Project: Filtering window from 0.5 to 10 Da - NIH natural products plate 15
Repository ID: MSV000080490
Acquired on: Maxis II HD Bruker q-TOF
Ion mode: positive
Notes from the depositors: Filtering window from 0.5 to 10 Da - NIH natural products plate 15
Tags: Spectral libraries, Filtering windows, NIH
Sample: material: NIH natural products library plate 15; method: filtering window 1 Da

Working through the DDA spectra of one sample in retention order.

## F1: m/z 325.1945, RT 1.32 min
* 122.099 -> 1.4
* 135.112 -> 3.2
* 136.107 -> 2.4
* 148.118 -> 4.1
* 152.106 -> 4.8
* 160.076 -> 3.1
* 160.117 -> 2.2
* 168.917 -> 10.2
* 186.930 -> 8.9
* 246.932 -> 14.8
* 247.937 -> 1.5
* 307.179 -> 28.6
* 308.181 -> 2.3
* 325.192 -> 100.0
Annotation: Ion formula C20H25N2O2+; adduct and structure open. Confidence 0.92.
Peak assignments: 325.192 = C20H25N2O2+ precursor | 307.179 = C20H23N2O+ loss of H2O | 160.076 = C10H10NO+ loss of C10H15NO | 152.106 = C9H14NO+ loss of C11H11NO | 135.112 = C5H15N2O2+ loss of C15H10

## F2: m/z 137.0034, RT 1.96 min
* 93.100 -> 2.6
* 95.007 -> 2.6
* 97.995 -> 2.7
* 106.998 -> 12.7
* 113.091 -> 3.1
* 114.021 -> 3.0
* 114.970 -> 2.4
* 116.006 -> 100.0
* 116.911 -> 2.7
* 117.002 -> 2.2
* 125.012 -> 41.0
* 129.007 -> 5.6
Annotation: No confident match or formula.

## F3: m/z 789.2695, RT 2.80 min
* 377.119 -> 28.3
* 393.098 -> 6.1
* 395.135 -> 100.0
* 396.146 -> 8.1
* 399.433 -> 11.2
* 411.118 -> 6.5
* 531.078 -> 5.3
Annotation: Ion formula C38H45O18+; adduct and structure open. Likely class: Organooxygen compounds. Confidence 1.00.
Peak assignments: 531.078 = C24H19O14+ | 395.135 = C19H23O9+ | 393.098 = C22H17O7+ | 377.119 = C26H17O3+

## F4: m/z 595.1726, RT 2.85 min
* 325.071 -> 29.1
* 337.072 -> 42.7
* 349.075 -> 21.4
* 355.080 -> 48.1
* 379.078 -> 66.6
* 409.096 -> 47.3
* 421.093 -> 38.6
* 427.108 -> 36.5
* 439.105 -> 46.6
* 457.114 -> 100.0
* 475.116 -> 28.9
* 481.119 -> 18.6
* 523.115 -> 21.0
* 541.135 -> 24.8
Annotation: Ion formula C27H31O15+; adduct and structure open. Confidence 1.00.
Peak assignments: 541.135 = C27H25O12+ loss of 3 H2O | 481.119 = C18H25O15+ loss of C9H6 | 457.114 = C23H21O10+ loss of C4H10O5 | 427.108 = C15H23O14+ loss of C12H8O | 409.096 = C15H21O13+ loss of C12H10O2 | 355.080 = C19H15O7+ | 349.075 = C13H17O11+ | 337.072 = C19H13O6+ | 325.071 = C18H13O6+

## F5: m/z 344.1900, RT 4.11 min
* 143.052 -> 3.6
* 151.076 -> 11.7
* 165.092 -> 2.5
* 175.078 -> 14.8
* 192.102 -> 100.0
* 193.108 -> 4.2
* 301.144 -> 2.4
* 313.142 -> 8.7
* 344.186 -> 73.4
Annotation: Ion formula C20H26NO4+; adduct and structure open. Likely class: Isoquinolines and derivatives. Confidence 1.00.
Peak assignments: 344.186 = C20H26NO4+ precursor | 313.142 = C19H21O4+ loss of CH5N | 192.102 = C11H14NO2+ loss of C9H12O2 | 151.076 = C9H11O2+ loss of C11H15NO2

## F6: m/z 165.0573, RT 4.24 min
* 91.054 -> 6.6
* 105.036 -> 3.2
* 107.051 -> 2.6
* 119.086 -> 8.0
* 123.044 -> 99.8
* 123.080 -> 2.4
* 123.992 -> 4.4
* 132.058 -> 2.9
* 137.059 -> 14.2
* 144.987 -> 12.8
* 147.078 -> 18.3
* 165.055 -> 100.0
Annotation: Ion formula C9H9O3+; adduct and structure open. Confidence 0.91.
Peak assignments: 165.055 = C9H9O3+ precursor | 137.059 = C8H9O2+ loss of CO | 123.044 = C7H7O2+ loss of C2H2O | 91.054 = C7H7+ loss of C2H2O3

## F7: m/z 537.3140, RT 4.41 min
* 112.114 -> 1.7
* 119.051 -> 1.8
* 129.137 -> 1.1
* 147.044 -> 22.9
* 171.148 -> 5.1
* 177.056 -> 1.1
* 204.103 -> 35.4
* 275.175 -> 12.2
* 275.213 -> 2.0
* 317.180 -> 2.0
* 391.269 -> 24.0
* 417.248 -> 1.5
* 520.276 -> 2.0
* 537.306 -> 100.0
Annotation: C30H41N4O5+; most likely C30H40N4O5 as [M+H]+. No structure assigned. Confidence 0.96.
Peak assignments: 537.306 = C30H41N4O5+ precursor | 417.248 = C22H33N4O4+ loss of C8H8O | 391.269 = C21H35N4O3+ loss of C9H6O2 | 317.180 = C13H25N4O5+ | 275.213 = C17H27N2O+ | 275.175 = C16H23N2O2+ | 204.103 = C12H14NO2+ | 147.044 = C9H7O2+ | 112.114 = C7H14N+

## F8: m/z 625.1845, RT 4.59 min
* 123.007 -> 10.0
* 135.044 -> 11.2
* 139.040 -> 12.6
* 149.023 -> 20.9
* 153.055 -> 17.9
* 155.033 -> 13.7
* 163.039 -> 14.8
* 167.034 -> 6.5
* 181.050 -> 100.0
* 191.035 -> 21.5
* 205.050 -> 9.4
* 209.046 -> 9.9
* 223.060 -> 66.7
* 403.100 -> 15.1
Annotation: Ion formula C28H33O16+; adduct and structure open. Confidence 0.99.
Peak assignments: 403.100 = C20H19O9+ | 223.060 = C11H11O5+ | 209.046 = C10H9O5+ | 205.050 = C11H9O4+ | 191.035 = C10H7O4+ | 181.050 = C9H9O4+ | 167.034 = C8H7O4+ | 163.039 = C9H7O3+ | 153.055 = C8H9O3+ | 149.023 = C8H5O3+ | 139.040 = C7H7O3+ | 135.044 = C8H7O2+

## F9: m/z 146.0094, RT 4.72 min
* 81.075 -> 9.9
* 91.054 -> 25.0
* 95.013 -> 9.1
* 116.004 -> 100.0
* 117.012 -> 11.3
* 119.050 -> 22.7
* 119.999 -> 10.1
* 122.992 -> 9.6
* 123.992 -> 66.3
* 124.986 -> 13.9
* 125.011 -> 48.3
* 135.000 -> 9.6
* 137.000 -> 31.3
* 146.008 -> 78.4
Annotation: Unassigned.

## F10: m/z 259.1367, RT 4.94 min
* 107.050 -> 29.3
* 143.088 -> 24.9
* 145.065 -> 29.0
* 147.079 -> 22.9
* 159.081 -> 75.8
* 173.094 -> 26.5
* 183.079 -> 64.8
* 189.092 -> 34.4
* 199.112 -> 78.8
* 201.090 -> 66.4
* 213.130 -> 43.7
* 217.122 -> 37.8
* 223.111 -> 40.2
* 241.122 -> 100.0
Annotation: Ion formula C16H19O3+; adduct and structure open. Confidence 0.99.
Peak assignments: 241.122 = C16H17O2+ loss of H2O | 223.111 = C16H15O+ loss of 2 H2O | 217.122 = C14H17O2+ loss of C2H2O | 201.090 = C13H13O2+ loss of C3H6O | 199.112 = C14H15O+ loss of C2H4O2 | 189.092 = C12H13O2+ loss of C4H6O | 159.081 = C11H11O+ loss of C5H8O2 | 145.065 = C10H9O+ loss of C6H10O2 | 107.050 = C7H7O+ loss of C9H12O2

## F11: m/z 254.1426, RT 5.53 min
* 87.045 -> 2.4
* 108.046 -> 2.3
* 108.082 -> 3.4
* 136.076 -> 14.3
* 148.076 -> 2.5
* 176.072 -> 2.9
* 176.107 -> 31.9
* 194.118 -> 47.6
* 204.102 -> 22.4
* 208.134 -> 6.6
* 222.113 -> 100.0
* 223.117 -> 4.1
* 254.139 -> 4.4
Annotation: C13H20NO4+; most likely C13H19NO4 as [M+H]+. No structure assigned. Confidence 1.00.
Peak assignments: 254.139 = C13H20NO4+ precursor | 222.113 = C12H16NO3+ loss of CH4O | 208.134 = C12H18NO2+ loss of CH2O2 | 204.102 = C12H14NO2+ loss of CH6O2 | 194.118 = C11H16NO2+ loss of C2H4O2 | 176.107 = C11H14NO+ loss of C2H6O3 | 136.076 = C8H10NO+ loss of C5H10O3

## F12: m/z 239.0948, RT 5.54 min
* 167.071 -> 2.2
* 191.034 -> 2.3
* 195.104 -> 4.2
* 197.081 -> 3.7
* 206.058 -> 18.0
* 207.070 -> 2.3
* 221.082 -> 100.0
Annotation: C12H15O5+; most likely C12H14O5 as [M+H]+. No structure assigned. Confidence 0.90.
Peak assignments: 221.082 = C12H13O4+ loss of H2O

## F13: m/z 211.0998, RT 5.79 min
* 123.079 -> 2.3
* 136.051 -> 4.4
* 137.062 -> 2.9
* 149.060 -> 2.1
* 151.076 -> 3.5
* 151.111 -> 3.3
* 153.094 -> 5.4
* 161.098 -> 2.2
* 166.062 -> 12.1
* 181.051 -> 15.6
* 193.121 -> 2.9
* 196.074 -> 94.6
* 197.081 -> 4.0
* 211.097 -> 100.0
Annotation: Ion formula C11H15O4+; adduct and structure open. Confidence 0.90.
Peak assignments: 211.097 = C11H15O4+ precursor | 197.081 = C10H13O4+ loss of CH2 | 181.051 = C9H9O4+ loss of C2H6
Candidates for C11H16O5 [M+H-H2O]+, with the chance of each: 30% (2,3,4,5-tetramethoxyphenyl)methanol, COc1cc(CO)c(OC)c(OC)c1OC | 26% (2,3,4,6-tetramethoxyphenyl)methanol, COc1cc(OC)c(OC)c(OC)c1CO | 44% not listed

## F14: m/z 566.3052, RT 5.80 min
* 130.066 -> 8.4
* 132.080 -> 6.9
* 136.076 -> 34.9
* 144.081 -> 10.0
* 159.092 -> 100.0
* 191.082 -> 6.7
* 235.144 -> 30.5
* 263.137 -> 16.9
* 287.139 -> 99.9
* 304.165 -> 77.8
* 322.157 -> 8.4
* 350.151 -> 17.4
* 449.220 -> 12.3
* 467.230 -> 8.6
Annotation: C30H40N5O6+; most likely C30H39N5O6 as [M+H]+. No structure assigned. Likely class: Polypeptides. Confidence 1.00.
Peak assignments: 467.230 = C25H31N4O5+ loss of C5H9NO | 449.220 = C25H29N4O4+ loss of C5H11NO2 | 350.151 = C20H20N3O3+ | 322.157 = C19H20N3O2+ | 304.165 = C16H22N3O3+ | 287.139 = C16H19N2O3+ | 235.144 = C13H19N2O2+ | 191.082 = C10H11N2O2+ | 159.092 = C10H11N2+ | 144.081 = C10H10N+ | 136.076 = C8H10NO+ | 132.080 = C9H10N+ | 130.066 = C9H8N+
Candidates for C30H39N5O6 [M+H]+, with the chance of each: 19% CC(C)C(N)C(=O)NC(Cc1ccc(O)cc1)C(=O)NC(Cc1c[nH]c2ccccc12)C(=O)NC(C(=O)O)C(C)C (in silico) | 81% not listed

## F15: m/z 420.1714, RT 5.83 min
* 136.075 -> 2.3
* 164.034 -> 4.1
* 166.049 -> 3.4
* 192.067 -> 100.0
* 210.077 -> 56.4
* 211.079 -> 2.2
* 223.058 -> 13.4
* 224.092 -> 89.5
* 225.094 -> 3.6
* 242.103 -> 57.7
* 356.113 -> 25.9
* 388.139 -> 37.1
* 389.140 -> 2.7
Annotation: C21H26NO8+; most likely C21H25NO8 as [M+H]+. No structure assigned. Likely class: Benzene and substituted derivatives. Confidence 0.99.
Peak assignments: 388.139 = C20H22NO7+ loss of CH4O | 356.113 = C19H18NO6+ loss of C2H8O2 | 242.103 = C11H16NO5+ loss of C10H10O3 | 224.092 = C11H14NO4+ loss of C10H12O4 | 210.077 = C10H12NO4+ | 192.067 = C10H10NO3+ | 164.034 = C8H6NO3+
Candidates for C21H25NO8 [M+H]+, with the chance of each: 11% COC(=O)C1=C(C)N=C(C)C(C(=O)OC)C1c1cc(C(=O)OC)c(OC)cc1OC | 89% not listed

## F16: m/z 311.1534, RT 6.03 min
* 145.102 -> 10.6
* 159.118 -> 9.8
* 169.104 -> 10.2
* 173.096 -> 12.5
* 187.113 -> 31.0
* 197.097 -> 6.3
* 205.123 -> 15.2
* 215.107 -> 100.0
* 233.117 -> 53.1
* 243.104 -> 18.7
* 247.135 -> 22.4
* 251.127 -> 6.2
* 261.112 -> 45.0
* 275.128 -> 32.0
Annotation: C16H23O6+; most likely C16H22O6 as [M+H]+. No structure assigned. Confidence 0.94.
Peak assignments: 275.128 = C16H19O4+ loss of 2 H2O | 261.112 = C15H17O4+ loss of CH6O2 | 251.127 = C14H19O4+ loss of C2H4O2 | 247.135 = C15H19O3+ loss of CH2O2 + H2O | 243.104 = C15H15O3+ loss of CH8O3 | 233.117 = C14H17O3+ loss of C2H6O3 | 215.107 = C14H15O2+ loss of C2H8O4 | 205.123 = C13H17O2+ loss of C3H6O4 | 197.097 = C14H13O+ loss of C2H10O5 | 187.113 = C13H15O+ loss of C3H8O5 | 173.096 = C12H13O+ loss of C4H10O5 | 159.118 = C12H15+ loss of C4H8O6 | 145.102 = C11H13+ loss of C5H10O6

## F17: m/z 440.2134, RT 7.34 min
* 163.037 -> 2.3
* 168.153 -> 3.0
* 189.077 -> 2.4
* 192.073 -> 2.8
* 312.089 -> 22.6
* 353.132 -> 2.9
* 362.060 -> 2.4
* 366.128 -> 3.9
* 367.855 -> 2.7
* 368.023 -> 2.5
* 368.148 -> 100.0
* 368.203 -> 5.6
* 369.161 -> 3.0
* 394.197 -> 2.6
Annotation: Not annotated.

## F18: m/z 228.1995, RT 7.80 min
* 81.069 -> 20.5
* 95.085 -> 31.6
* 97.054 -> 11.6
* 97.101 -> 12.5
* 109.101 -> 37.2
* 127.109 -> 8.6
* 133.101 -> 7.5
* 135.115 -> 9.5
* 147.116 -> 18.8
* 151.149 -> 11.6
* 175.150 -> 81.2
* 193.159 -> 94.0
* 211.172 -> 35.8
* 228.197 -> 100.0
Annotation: Ion formula C13H26NO2+; adduct and structure open. Confidence 0.92.
Peak assignments: 228.197 = C13H26NO2+ precursor | 193.159 = C13H21O+ loss of H2O + NH3 | 151.149 = C11H19+ loss of C2H7NO2 | 147.116 = C11H15+ loss of C2H11NO2 | 133.101 = C10H13+ loss of C3H13NO2 | 109.101 = C8H13+ loss of C5H13NO2 | 97.101 = C7H13+ loss of C6H13NO2 | 95.085 = C7H11+ loss of C6H15NO2 | 81.069 = C6H9+ loss of C7H17NO2

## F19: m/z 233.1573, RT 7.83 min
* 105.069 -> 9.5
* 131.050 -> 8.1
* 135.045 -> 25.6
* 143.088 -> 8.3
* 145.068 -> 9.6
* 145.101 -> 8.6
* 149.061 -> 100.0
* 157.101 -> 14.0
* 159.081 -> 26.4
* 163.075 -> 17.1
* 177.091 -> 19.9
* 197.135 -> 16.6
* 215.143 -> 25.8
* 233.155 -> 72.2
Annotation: Ion formula C15H21O2+; adduct and structure open. Confidence 1.00.
Peak assignments: 233.155 = C15H21O2+ precursor | 215.143 = C15H19O+ loss of H2O | 177.091 = C11H13O2+ loss of C4H8 | 163.075 = C10H11O2+ loss of C5H10 | 159.081 = C11H11O+ loss of C4H10O | 157.101 = C12H13+ loss of C3H8O2 | 149.061 = C9H9O2+ loss of C6H12 | 145.101 = C11H13+ loss of C4H8O2 | 135.045 = C8H7O2+ loss of C7H14 | 131.050 = C9H7O+ loss of C6H14O | 105.069 = C8H9+ loss of C7H12O2

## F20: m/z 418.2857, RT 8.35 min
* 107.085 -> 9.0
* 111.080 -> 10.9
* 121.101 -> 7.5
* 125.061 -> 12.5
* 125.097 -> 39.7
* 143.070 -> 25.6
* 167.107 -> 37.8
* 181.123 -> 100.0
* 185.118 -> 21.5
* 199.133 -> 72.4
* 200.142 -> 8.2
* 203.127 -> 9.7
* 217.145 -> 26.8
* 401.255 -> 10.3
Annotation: C21H40NO7+; most likely C21H36O7 as [M+NH4]+. No structure assigned. Likely class: Carboxylic acids and derivatives. Confidence 0.97.
Peak assignments: 401.255 = C21H37O7+ loss of NH3 | 217.145 = C11H21O4+ | 203.127 = C10H19O4+ | 200.142 = C14H18N+ | 199.133 = C11H19O3+ | 185.118 = C10H17O3+ | 181.123 = C11H17O2+ | 167.107 = C10H15O2+ | 143.070 = C7H11O3+ | 125.097 = C8H13O+ | 125.061 = C7H9O2+ | 121.101 = C9H13+ | 111.080 = C7H11O+ | 107.085 = C8H11+
Candidates for C21H36O7 [M+NH4]+, with the chance of each: 24% Bonactin, CCC(O)CC1CCC(C(C)C(=O)OC(C)CC2CCC(C(C)C(=O)O)O2)O1 | 8% homononactyl nonactate, CCC(CC1CCC(C(C)C(=O)O)O1)OC(=O)C(C)C1CCC(CC(C)O)O1 | 7% Feigrisolide C, CCC(O)CC1CCC(O)C(C)C(=O)OC(C)CC2CCC(O2)C(C)C(=O)O1 | 61% not listed

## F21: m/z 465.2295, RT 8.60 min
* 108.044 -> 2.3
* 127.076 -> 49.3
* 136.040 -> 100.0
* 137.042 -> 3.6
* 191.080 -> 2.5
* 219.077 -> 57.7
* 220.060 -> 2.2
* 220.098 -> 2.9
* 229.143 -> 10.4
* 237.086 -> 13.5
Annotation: Ion formula C23H33N2O8+; adduct and structure open. Confidence 0.99.
Peak assignments: 237.086 = C11H13N2O4+ | 229.143 = C12H21O4+ | 219.077 = C11H11N2O3+ | 136.040 = C7H6NO2+ | 127.076 = C7H11O2+

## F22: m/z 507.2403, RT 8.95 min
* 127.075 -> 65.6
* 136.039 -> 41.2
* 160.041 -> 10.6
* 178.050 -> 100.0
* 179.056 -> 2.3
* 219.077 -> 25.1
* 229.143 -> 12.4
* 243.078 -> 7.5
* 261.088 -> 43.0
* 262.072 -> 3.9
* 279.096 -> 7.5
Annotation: C25H35N2O9+; most likely C25H34N2O9 as [M+H]+. No structure assigned. Confidence 0.99.
Peak assignments: 261.088 = C13H13N2O4+ | 243.078 = C13H11N2O3+ | 229.143 = C12H21O4+ | 219.077 = C11H11N2O3+ | 178.050 = C9H8NO3+ | 160.041 = C9H6NO2+ | 136.039 = C7H6NO2+ | 127.075 = C7H11O2+
Candidates for C25H34N2O9 [M+H]+, with the chance of each: 11% CCC(C)C(=O)OC1C(C)OC(=O)C(NC(=O)c2cccc(NC(C)=O)c2O)C(C)OC(=O)C1CC (in silico) | 9% CCC1C(=O)OC(C)C(NC(=O)c2cccc(NC(C)=O)c2O)C(=O)OC(C)C1OC(=O)CC(C)C (in silico) | 80% not listed

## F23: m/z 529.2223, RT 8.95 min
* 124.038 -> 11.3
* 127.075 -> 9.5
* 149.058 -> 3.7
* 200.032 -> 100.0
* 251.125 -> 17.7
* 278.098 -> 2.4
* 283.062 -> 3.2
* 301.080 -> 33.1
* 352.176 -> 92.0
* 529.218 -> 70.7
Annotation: C25H34N2NaO9+; most likely C25H34N2O9 as [M+Na]+. No structure assigned. Likely class: Benzene and substituted derivatives. Confidence 0.98.
Peak assignments: 529.218 = C25H34N2NaO9+ precursor | 301.080 = C13H14N2NaO5+ | 200.032 = C9H7NNaO3+ | 127.075 = C7H11O2+ | 124.038 = C4H7NNaO2+
Candidates for C25H34N2O9 [M+Na]+, with the chance of each: 10% CCC(C)C(=O)OC1C(C)OC(=O)C(NC(=O)c2cccc(NC(C)=O)c2O)C(C)OC(=O)C1CC (in silico) | 10% CCC1C(=O)OC(C)C(NC(=O)c2cccc(NC(C)=O)c2O)C(=O)OC(C)C1OC(=O)CC(C)C (in silico) | 80% not listed

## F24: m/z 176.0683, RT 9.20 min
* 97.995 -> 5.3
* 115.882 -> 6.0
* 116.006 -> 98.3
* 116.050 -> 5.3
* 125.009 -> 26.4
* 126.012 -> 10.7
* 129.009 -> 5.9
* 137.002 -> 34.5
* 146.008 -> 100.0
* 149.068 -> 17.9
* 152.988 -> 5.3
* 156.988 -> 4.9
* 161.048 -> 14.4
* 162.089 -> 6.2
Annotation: No confident match or formula.

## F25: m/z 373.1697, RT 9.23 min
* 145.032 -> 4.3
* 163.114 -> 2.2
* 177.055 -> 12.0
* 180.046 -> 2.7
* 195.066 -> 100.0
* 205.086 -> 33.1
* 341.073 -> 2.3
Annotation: C21H25O6+; most likely C21H24O6 as [M+H]+. No structure assigned. Confidence 0.95.
Peak assignments: 205.086 = C12H13O3+ loss of C9H12O3 | 195.066 = C10H11O4+ loss of C11H14O2 | 177.055 = C10H9O3+ loss of C11H16O3
Candidates for C21H24O6 [M+H]+, with the chance of each: 14% CCOc1ccc(C=CC(=O)c2c(OC)cc(OC)cc2OC)cc1OC (in silico) | 3% CCOc1cc(C=CC(=O)c2c(OC)cc(OC)cc2OC)ccc1OC (in silico) | 83% not listed

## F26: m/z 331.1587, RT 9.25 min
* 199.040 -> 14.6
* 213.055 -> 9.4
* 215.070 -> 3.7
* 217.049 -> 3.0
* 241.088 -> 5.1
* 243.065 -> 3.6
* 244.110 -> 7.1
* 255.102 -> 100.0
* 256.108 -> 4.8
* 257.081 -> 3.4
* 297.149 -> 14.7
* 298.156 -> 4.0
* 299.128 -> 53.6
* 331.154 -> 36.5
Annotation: C19H23O5+; most likely C19H22O5 as [M+H]+. No structure assigned. Confidence 0.99.
Peak assignments: 331.154 = C19H23O5+ precursor | 299.128 = C18H19O4+ loss of CH4O | 255.102 = C16H15O3+ loss of C3H8O2 | 241.088 = C15H13O3+ loss of C4H10O2 | 213.055 = C13H9O3+ loss of C6H14O2 | 199.040 = C12H7O3+ loss of C7H16O2

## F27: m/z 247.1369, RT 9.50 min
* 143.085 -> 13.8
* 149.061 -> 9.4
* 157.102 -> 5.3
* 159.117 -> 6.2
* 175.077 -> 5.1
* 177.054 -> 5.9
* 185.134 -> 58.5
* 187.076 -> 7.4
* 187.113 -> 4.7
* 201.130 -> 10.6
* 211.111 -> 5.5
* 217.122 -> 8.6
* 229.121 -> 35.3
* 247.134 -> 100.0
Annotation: Ion formula C15H19O3+; adduct and structure open. Confidence 0.92.
Peak assignments: 247.134 = C15H19O3+ precursor | 229.121 = C15H17O2+ loss of H2O | 217.122 = C14H17O2+ loss of CH2O | 211.111 = C15H15O+ loss of 2 H2O | 187.113 = C13H15O+ loss of C2H4O2 | 187.076 = C12H11O2+ loss of C3H8O | 185.134 = C14H17+ loss of CH2O3 | 177.054 = C10H9O3+ loss of C5H10 | 175.077 = C11H11O2+ loss of C4H8O | 159.117 = C12H15+ loss of C3H4O3 | 157.102 = C12H13+ loss of C3H6O3 | 149.061 = C9H9O2+ loss of C6H10O | 143.085 = C11H11+ loss of C4H8O3

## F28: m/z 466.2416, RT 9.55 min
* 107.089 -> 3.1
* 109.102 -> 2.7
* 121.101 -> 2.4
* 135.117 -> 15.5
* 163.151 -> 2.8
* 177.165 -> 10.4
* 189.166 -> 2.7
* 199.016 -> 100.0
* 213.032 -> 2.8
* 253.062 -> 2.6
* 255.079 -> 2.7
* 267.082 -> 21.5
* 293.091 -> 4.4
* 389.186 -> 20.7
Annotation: C25H37ClNO5+; most likely C25H33ClO5 as [M+NH4]+. No structure assigned. Confidence 0.93.
Peak assignments: 389.186 = C23H30ClO3+ loss of C2H7NO2 | 199.016 = C9H8ClO3+ | 177.165 = C13H21+ | 135.117 = C10H15+
Candidates for C25H33ClO5 [M+NH4]+, with the chance of each: 47% CC(=O)Oc1c(Cl)c(C)c(C=O)c(O)c1CC=C(C)CCC1(C)C(C)CCC(=O)C1C | 6% CC(=O)OC1CCC(C)C(C)(C=CC(C)=CCc2c(O)c(Cl)c(C)c(C=O)c2O)C1C (in silico) | 47% not listed

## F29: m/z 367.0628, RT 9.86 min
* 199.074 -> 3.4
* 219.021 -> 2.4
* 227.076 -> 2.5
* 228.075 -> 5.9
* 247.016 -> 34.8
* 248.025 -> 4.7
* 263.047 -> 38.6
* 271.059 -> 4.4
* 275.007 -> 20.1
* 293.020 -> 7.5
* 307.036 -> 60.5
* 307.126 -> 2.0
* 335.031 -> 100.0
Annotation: C17H16ClO7+; most likely C17H15ClO7 as [M+H]+. No structure assigned. Confidence 0.91.
Peak assignments: 335.031 = C16H12ClO6+ loss of CH4O | 307.036 = C15H12ClO5+ loss of C2H4O2 | 293.020 = C14H10ClO5+ loss of C3H6O2 | 271.059 = C15H11O5+ loss of C2H5ClO2 | 263.047 = C14H12ClO3+ loss of C3H4O4 | 247.016 = C13H8ClO3+ loss of C4H8O4
Candidates for C17H15ClO7 [M+H]+, with the chance of each: 13% COC(=O)C=C(Cl)c1oc2cc(C)cc(O)c2c(=O)c1CC(=O)OC (in silico) | 87% not listed

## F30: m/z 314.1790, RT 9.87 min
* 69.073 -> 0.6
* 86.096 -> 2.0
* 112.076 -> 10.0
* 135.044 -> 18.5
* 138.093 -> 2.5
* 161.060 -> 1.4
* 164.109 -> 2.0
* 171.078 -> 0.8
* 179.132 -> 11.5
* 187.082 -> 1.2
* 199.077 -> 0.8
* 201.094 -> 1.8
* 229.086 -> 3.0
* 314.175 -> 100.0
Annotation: Ion formula C19H24NO3+; adduct and structure open. Likely class: Benzodioxoles. Confidence 1.00.
Peak assignments: 314.175 = C19H24NO3+ precursor | 229.086 = C14H13O3+ loss of C5H11N | 199.077 = C13H11O2+ loss of C6H13NO | 161.060 = C10H9O2+ loss of C9H15NO | 135.044 = C8H7O2+ loss of C11H17NO | 112.076 = C6H10NO+ | 86.096 = C5H12N+

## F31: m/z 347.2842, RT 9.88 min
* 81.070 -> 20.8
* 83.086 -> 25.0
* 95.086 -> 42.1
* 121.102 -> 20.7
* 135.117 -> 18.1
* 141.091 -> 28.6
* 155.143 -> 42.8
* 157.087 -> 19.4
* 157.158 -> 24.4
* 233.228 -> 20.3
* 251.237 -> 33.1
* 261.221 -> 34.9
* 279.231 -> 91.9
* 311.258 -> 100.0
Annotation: C19H39O5+; most likely C19H38O5 as [M+H]+. No structure assigned. Likely class: Fatty Acyls. Confidence 0.99.
Peak assignments: 311.258 = C19H35O3+ loss of 2 H2O | 279.231 = C18H31O2+ loss of CH8O3 | 261.221 = C18H29O+ loss of CH10O4 | 251.237 = C17H31O+ loss of C2H8O4 | 233.228 = C17H29+ loss of C2H10O5 | 157.158 = C10H21O+ loss of C9H18O4 | 157.087 = C8H13O3+ loss of C11H26O2 | 155.143 = C10H19O+ loss of C9H20O4 | 141.091 = C8H13O2+ | 135.117 = C10H15+ | 121.102 = C9H13+ | 95.086 = C7H11+ | 83.086 = C6H11+ | 81.070 = C6H9+

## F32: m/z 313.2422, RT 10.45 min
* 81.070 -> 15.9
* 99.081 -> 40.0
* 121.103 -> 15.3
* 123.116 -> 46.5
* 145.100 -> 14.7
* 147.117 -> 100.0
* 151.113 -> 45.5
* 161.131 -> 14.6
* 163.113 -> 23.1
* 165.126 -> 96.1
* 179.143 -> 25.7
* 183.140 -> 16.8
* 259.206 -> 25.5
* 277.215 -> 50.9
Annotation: Ion formula C18H33O4+; adduct and structure open. Confidence 0.99.
Peak assignments: 277.215 = C18H29O2+ loss of 2 H2O | 259.206 = C18H27O+ loss of 3 H2O | 183.140 = C11H19O2+ loss of C7H14O2 | 179.143 = C12H19O+ loss of C6H14O3 | 165.126 = C11H17O+ loss of C7H16O3 | 163.113 = C11H15O+ loss of C7H18O3 | 151.113 = C10H15O+ loss of C8H18O3 | 147.117 = C11H15+ loss of C7H18O4 | 145.100 = C11H13+ loss of C7H20O4 | 123.116 = C9H15+ loss of C9H18O4 | 99.081 = C6H11O+ | 81.070 = C6H9+

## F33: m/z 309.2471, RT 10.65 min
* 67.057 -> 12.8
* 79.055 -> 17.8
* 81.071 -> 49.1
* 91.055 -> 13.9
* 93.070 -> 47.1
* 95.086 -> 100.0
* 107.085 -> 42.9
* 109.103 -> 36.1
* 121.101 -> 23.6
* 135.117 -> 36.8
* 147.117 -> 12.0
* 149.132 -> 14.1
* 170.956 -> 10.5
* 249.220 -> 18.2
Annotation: Ion formula C19H33O3+; adduct and structure open. Confidence 1.00.
Peak assignments: 249.220 = C17H29O+ loss of C2H4O2 | 149.132 = C11H17+ loss of C8H16O3 | 147.117 = C11H15+ loss of C8H18O3 | 135.117 = C10H15+ loss of C9H18O3 | 121.101 = C9H13+ loss of C10H20O3 | 109.103 = C8H13+ | 107.085 = C8H11+ | 95.086 = C7H11+ | 93.070 = C7H9+ | 91.055 = C7H7+ | 81.071 = C6H9+ | 79.055 = C6H7+
